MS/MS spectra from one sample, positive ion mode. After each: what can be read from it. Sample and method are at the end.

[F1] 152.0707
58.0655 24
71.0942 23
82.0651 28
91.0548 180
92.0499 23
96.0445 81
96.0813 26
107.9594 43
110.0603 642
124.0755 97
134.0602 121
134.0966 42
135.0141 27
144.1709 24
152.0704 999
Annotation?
The ion is C8H10NO2+. It comes off at 1.7 min.
Peaks:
  82.0651 = C5H8N+
  91.0548 = C7H7+
  96.0445 = C5H6NO+
  96.0813 = C6H10N+
  110.0603 = C6H8NO+
  124.0755 = C7H10NO+
  134.0602 = C8H8NO+
  152.0704 = C8H10NO2+ (precursor)

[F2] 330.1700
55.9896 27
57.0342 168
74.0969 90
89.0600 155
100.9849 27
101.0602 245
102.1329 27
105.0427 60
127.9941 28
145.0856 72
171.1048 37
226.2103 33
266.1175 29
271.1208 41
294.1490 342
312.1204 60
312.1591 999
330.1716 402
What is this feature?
Ion C19H24NO4+, likely [M+H]+ of C19H23NO4; structure open. It comes off at 1.8 min.
Peaks:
  57.0342 = C3H5O+
  74.0969 = C4H12N+
  101.0602 = C5H9O2+
  145.0856 = C7H13O3+
  294.1490 = C19H20NO2+
  312.1591 = C19H22NO3+
  330.1716 = C19H24NO4+ (precursor)
Ranked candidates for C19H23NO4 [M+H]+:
  Naloxol, C=CCN1CCC23c4c5ccc(O)c4OC2C(O)CCC3(O)C1C5, p=24%
  C=CCN1CC2Cc3ccc(O)c4c3C3(C1)C(O4)C(O)CCC23O, p=6%
  C=CCN1CCC23C4=C5CC(=O)C(O)=C4OC2CCCC3(O)C1C5, p=4%
  C=CCN1CCC23CC(=O)CCC2(O)C1Cc1ccc(O)c(O)c13, p=4%
  Oc1ccc2c3c1OC1C(O)CCC4(O)C(C2)N(C2CC2)CCC314, p=3%
  not listed, p=59%

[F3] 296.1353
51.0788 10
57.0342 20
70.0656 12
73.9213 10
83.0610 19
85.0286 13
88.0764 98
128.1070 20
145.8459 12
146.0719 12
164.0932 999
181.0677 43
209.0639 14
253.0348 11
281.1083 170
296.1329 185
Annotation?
Ion C12H18N5O4+, likely [M+H]+ of C12H17N5O4; structure open. It comes off at 1.8 min.
Peaks:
  88.0764 = C4H10NO+
  164.0932 = C7H10N5+
  296.1329 = C12H18N5O4+ (precursor)
Ranked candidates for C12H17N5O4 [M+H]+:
  N6,N6-Dimethyladenosine, CN(C)c1ncnc2c1ncn2C1OC(CO)C(O)C1O, p=20%
  n6-ethyladenosine, CCNc1ncnc2c1ncn2C1OC(CO)C(O)C1O, p=7%
  not listed, p=73%

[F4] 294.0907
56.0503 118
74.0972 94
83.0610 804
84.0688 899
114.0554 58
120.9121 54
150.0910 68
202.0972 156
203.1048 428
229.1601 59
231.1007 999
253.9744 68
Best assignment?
Ion C13H16N3O3S+, likely [M+H]+ of C13H15N3O3S; structure open. It comes off at 1.8 min.
Peaks:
  56.0503 = C3H6N+
  83.0610 = C4H7N2+
  114.0554 = C5H8NO2+
  150.0910 = C9H12NO+
  202.0972 = C11H12N3O+
  203.1048 = C11H13N3O+•
  231.1007 = C12H13N3O2+•

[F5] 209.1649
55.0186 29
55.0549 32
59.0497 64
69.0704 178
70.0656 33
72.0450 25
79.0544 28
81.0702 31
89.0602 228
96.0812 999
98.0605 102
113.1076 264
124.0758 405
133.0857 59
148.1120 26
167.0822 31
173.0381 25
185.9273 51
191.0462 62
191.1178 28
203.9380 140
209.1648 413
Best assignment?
The ion is C12H21N2O+. It comes off at 1.9 min.
Peaks:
  59.0497 = C3H7O+
  69.0704 = C5H9+
  96.0812 = C6H10N+
  98.0605 = C5H8NO+
  113.1076 = C6H13N2+
  124.0758 = C7H10NO+
  209.1648 = C12H21N2O+ (precursor)

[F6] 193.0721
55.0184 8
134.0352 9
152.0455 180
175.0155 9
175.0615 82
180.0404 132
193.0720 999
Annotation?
The ion is C8H9N4O2+. It comes off at 2.0 min.
Peaks:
  55.0184 = C3H3O+
  134.0352 = C6H4N3O+
  152.0455 = C6H6N3O2+
  175.0615 = C8H7N4O+
  193.0720 = C8H9N4O2+ (precursor)

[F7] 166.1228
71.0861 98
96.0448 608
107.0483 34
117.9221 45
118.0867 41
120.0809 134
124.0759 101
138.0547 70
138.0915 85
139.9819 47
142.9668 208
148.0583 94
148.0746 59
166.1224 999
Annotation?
The ion is C10H16NO+. It comes off at 2.0 min.
Peaks:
  71.0861 = C5H11+
  96.0448 = C5H6NO+
  120.0809 = C8H10N+
  124.0759 = C7H10NO+
  138.0915 = C8H12NO+
  166.1224 = C10H16NO+ (precursor)

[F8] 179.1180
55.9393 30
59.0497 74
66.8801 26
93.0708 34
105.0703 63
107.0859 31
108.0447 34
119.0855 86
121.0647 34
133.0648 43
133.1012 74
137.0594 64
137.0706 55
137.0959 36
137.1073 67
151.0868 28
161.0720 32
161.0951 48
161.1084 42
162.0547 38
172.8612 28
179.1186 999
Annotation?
The ion is C10H15N2O+. It comes off at 2.0 min.
Peaks:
  59.0497 = C3H7O+
  93.0708 = C7H9+
  105.0703 = C8H9+
  107.0859 = C8H11+
  108.0447 = C6H6NO+
  119.0855 = C9H11+
  121.0647 = C8H9O+
  133.0648 = C9H9O+
  137.0706 = C7H9N2O+
  137.0959 = C9H13O+
  137.1073 = C8H13N2+
  151.0868 = C8H11N2O+
  161.1084 = C10H13N2+
  179.1186 = C10H15N2O+ (precursor)

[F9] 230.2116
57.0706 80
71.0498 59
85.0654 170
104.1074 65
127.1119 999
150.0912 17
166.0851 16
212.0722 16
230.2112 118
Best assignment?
The ion is C13H28NO2+. It comes off at 2.1 min.
Peaks:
  57.0706 = C4H9+
  71.0498 = C4H7O+
  85.0654 = C5H9O+
  104.1074 = C5H14NO+
  127.1119 = C8H15O+
  230.2112 = C13H28NO2+ (precursor)

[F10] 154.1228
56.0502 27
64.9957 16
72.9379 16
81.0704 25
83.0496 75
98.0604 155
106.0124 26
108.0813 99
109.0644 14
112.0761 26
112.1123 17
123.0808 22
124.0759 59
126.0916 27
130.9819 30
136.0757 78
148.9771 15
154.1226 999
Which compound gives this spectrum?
The ion is C9H16NO+. May be an in-source fragment. It comes off at 2.2 min.
Peaks:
  56.0502 = C3H6N+
  81.0704 = C6H9+
  83.0496 = C5H7O+
  98.0604 = C5H8NO+
  108.0813 = C7H10N+
  109.0644 = C7H9O+
  112.0761 = C6H10NO+
  112.1123 = C7H14N+
  123.0808 = C8H11O+
  124.0759 = C7H10NO+
  126.0916 = C7H12NO+
  154.1226 = C9H16NO+ (precursor)

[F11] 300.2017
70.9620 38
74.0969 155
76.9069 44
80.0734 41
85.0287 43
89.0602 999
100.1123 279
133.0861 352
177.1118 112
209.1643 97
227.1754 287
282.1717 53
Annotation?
The ion is C12H30NO7+. Class: Organooxygen compounds. It comes off at 2.2 min.
Peaks:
  85.0287 = C4H5O2+
  89.0602 = C4H9O2+
  133.0861 = C6H13O3+

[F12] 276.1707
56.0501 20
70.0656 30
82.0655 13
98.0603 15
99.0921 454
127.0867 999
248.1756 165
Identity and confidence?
Ion C15H22N3O2+, likely [M+H]+ of C15H21N3O2; structure open. It comes off at 2.2 min.
Peaks:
  99.0921 = C5H11N2+
  127.0867 = C6H11N2O+
  248.1756 = C14H22N3O+

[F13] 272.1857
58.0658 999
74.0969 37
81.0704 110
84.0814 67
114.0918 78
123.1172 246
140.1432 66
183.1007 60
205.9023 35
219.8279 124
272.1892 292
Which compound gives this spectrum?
Ion C14H26NO4+, likely [M+H]+ of C14H25NO4; structure open. It comes off at 2.2 min.
Peaks:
  58.0658 = C3H8N+
  81.0704 = C6H9+
  84.0814 = C5H10N+
  114.0918 = C6H12NO+
  123.1172 = C9H15+
  140.1432 = C9H18N+
  272.1892 = C14H26NO4+ (precursor)
Ranked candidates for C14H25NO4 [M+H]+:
  COC(=O)CCC(=O)OC1CC(C)(C)NC(C)(C)C1, p=25%
  CC1(C)CC(OC(=O)CCCC(=O)O)CC(C)(C)N1, p=23%
  CC(CC(=O)OC1CC(C)(C)NC(C)(C)C1)C(=O)O, p=4%
  not listed, p=48%

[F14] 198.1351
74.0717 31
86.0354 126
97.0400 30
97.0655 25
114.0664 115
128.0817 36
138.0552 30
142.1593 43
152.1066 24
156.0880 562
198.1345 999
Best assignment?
[M+H]+, C8H15N5O, CCNc1nc(O)nc(NC(C)C)n1, Atrazine-2-hydroxy [level 2] A positional isomer or stereoisomer could give the same spectrum. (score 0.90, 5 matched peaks). It comes off at 2.2 min.
Peaks:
  97.0400 = C4H5N2O+
  114.0664 = C4H8N3O+
  128.0817 = C5H10N3O+
  156.0880 = C5H10N5O+
  198.1345 = C8H16N5O+ (precursor)

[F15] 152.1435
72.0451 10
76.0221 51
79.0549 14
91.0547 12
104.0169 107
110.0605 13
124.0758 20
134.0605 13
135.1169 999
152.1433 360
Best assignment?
The ion is C10H18N+. It comes off at 2.2 min.
Peaks:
  135.1169 = C10H15+
  152.1433 = C10H18N+ (precursor)

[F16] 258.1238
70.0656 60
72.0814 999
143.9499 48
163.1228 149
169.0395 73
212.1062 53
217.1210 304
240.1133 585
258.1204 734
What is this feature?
Not annotated. It comes off at 2.2 min.

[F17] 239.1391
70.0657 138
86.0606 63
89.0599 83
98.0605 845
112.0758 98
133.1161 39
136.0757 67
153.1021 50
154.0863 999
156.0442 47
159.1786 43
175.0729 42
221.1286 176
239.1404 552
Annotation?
Ion C12H19N2O3+, likely [M+H]+ of C12H18N2O3; structure open. It comes off at 2.3 min.
Peaks:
  70.0657 = C4H8N+
  86.0606 = C4H8NO+
  98.0605 = C5H8NO+
  112.0758 = C6H10NO+
  136.0757 = C8H10NO+
  153.1021 = C8H13N2O+
  154.0863 = C8H12NO2+
  221.1286 = C12H17N2O2+
  239.1404 = C12H19N2O3+ (precursor)
Ranked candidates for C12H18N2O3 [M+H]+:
  O=C(CCN1CCCC1=O)CN1CCCC1=O (in silico), p=12%
  not listed, p=88%

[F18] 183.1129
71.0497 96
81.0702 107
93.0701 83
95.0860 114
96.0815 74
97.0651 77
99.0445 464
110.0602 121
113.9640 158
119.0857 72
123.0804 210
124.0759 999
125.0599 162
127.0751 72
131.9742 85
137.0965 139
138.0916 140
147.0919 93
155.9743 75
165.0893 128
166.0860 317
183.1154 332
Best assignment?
Ion C9H15N2O2+, likely [M+H]+ of C9H14N2O2; structure open. It comes off at 2.3 min.
Peaks:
  71.0497 = C4H7O+
  81.0702 = C6H9+
  93.0701 = C7H9+
  95.0860 = C7H11+
  96.0815 = C6H10N+
  97.0651 = C6H9O+
  99.0445 = C5H7O2+
  110.0602 = C6H8NO+
  123.0804 = C8H11O+
  124.0759 = C7H10NO+
  125.0599 = C7H9O2+
  127.0751 = C7H11O2+
  138.0916 = C8H12NO+
  147.0919 = C9H11N2+
  166.0860 = C9H12NO2+

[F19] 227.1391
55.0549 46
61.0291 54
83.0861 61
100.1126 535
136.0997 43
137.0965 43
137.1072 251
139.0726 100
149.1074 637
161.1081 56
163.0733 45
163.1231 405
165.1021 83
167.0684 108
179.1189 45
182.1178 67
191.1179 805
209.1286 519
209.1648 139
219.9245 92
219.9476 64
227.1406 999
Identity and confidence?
Ion C11H19N2O3+, likely [M+H]+ of C11H18N2O3; structure open. It comes off at 2.3 min.
Peaks:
  55.0549 = C4H7+
  61.0291 = C2H5O2+
  83.0861 = C6H11+
  100.1126 = C6H14N+
  137.0965 = C9H13O+
  137.1072 = C8H13N2+
  149.1074 = C9H13N2+
  161.1081 = C10H13N2+
  163.1231 = C10H15N2+
  165.1021 = C9H13N2O+
  179.1189 = C10H15N2O+
  182.1178 = C10H16NO2+
  191.1179 = C11H15N2O+
  209.1286 = C11H17N2O2+
  227.1406 = C11H19N2O3+ (precursor)

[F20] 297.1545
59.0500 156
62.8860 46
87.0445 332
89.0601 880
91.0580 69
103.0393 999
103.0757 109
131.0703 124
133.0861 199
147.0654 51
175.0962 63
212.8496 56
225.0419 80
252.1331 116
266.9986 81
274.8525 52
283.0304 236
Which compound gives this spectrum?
Ion C12H25O8+, likely [M+H]+ of C12H24O8; structure open. It comes off at 2.3 min.
Peaks:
  59.0500 = C3H7O+
  87.0445 = C4H7O2+
  89.0601 = C4H9O2+
  103.0393 = C4H7O3+
  103.0757 = C5H11O2+
  131.0703 = C6H11O3+
  133.0861 = C6H13O3+
  147.0654 = C6H11O4+
  175.0962 = C8H15O4+

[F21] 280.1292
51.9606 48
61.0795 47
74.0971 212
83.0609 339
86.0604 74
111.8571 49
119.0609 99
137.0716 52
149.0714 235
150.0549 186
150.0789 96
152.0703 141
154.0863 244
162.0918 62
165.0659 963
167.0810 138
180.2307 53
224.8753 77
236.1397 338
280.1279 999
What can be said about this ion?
Unknown. It comes off at 2.3 min.

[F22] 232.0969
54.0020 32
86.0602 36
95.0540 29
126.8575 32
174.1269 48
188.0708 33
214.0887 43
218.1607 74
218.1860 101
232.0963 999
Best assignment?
No confident match or formula. It comes off at 2.3 min.

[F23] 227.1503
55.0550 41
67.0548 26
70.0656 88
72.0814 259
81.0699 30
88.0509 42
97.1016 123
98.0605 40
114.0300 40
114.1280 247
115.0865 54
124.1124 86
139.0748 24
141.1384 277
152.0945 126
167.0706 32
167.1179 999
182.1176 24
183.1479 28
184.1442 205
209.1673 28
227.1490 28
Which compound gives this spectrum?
Ion C10H19N4O2+, likely [M+H]+ of C10H18N4O2; structure open. It comes off at 2.3 min.
Peaks:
  55.0550 = C4H7+
  70.0656 = C4H8N+
  72.0814 = C4H10N+
  97.1016 = C7H13+
  114.1280 = C7H16N+
  115.0865 = C5H11N2O+
  124.1124 = C8H14N+
  141.1384 = C8H17N2+
  152.0945 = C8H12N2O+•
  167.1179 = C9H15N2O+
  184.1442 = C9H18N3O+
  227.1490 = C10H19N4O2+ (precursor)

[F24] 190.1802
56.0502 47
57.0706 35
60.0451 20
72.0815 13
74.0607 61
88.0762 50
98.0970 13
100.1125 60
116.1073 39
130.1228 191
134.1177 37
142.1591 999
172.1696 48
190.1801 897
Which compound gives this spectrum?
Ion C10H24NO2+, likely [M+H]+ of C10H23NO2; structure open. Class: Organonitrogen compounds. It comes off at 2.4 min.
Peaks:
  56.0502 = C3H6N+
  74.0607 = C3H8NO+
  88.0762 = C4H10NO+
  100.1125 = C6H14N+
  130.1228 = C7H16NO+
  142.1591 = C9H20N+
  172.1696 = C10H22NO+
  190.1801 = C10H24NO2+ (precursor)
Ranked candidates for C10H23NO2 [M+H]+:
  N-butyl-N-(2-hydroxyethyl)butan-1-amine oxide, CCCC[N+]([O-])(CCO)CCCC (in silico), p=8%
  2-(dibutylamino)ethane-1,1-diol, CCCCN(CCCC)CC(O)O, p=4%
  not listed, p=88%

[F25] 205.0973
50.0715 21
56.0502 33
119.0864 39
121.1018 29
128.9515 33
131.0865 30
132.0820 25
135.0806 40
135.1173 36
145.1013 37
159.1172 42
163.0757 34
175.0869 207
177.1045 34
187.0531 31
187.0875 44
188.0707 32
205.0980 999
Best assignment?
The ion is C11H13N2O2+. It comes off at 2.4 min.
Peaks:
  56.0502 = C3H6N+
  119.0864 = C9H11+
  121.1018 = C9H13+
  131.0865 = C10H11+
  135.0806 = C9H11O+
  163.0757 = C10H11O2+
  175.0869 = C10H11N2O+
  187.0875 = C11H11N2O+
  188.0707 = C11H10NO2+
  205.0980 = C11H13N2O2+ (precursor)

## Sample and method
Source given for the study: environmental samples
Mass spectrometer: Q Exactive HF
Preparation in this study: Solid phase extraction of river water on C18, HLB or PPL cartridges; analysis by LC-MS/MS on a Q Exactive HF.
Material: river water dissolved organic matter
Extract: HLB solid phase extraction
Data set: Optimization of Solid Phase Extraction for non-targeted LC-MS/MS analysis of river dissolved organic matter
Keywords: DOM, River, Non-targeted metabolomics, SPE, LC-MS/MS
